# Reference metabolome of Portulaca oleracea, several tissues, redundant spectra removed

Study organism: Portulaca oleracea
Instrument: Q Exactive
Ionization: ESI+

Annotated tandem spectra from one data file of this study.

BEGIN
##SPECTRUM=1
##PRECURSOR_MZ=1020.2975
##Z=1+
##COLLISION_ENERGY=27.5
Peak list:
[85.0289, 22]
[89.0391, 62] <C7H5+>
[117.0337, 143] <C8H5O+>
[135.0441, 68] <C8H7O2+>
[145.0284, 408] <C9H5O2+>
[147.0438, 42] <C9H7O2+>
[149.0598, 41] <C9H9O2+>
[150.0549, 34]
[163.0389, 444] <C9H7O3+>
[177.0546, 999] <C10H9O3+>
[196.0603, 36]
[321.0965, 38]
[339.1076, 94] <C16H19O8+>
[358.0905, 75]
[501.1603, 45] <C22H29O13+>
END
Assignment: Composition C46H54NO25+; not identified further. Likely class: Indoles and derivatives.

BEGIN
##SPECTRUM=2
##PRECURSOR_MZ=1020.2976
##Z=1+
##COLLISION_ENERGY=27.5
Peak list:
[89.0391, 61] <C7H5+>
[117.0338, 102] <C8H5O+>
[135.0441, 112] <C8H7O2+>
[145.0284, 269] <C9H5O2+>
[149.0596, 21]
[163.0389, 999] <C9H7O3+>
[177.0546, 489] <C10H9O3+>
[181.0493, 22]
[307.0812, 33]
[325.0916, 112] <C15H17O8+>
[339.1079, 29]
[372.1075, 36]
[487.1449, 38]
END
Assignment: Composition C46H54NO25+; not identified further. Likely class: Indoles and derivatives.

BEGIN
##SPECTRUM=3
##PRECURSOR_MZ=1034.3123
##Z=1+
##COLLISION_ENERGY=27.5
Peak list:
[89.0391, 46] <C7H5+>
[117.0337, 128] <C8H5O+>
[145.0283, 412] <C9H5O2+>
[149.0596, 46] <C9H9O2+>
[177.0545, 999] <C10H9O3+>
[321.0965, 33]
[339.1072, 77] <C16H19O8+>
[372.1074, 30]
[501.1599, 47] <C22H29O13+>
END
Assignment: Composition C47H56NO25+; not identified further. Likely class: Indoles and derivatives.

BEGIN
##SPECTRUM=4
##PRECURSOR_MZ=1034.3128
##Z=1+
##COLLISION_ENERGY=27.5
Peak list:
[89.0390, 59] <C7H5+>
[117.0337, 141] <C8H5O+>
[145.0283, 440] <C9H5O2+>
[149.0596, 52] <C9H9O2+>
[177.0545, 999] <C10H9O3+>
[321.0966, 27]
[339.1072, 62] <C16H19O8+>
[372.1074, 43] <C19H18NO7+>
[501.1602, 24]
END
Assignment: Composition C47H56NO25+; not identified further. Likely class: Indoles and derivatives.
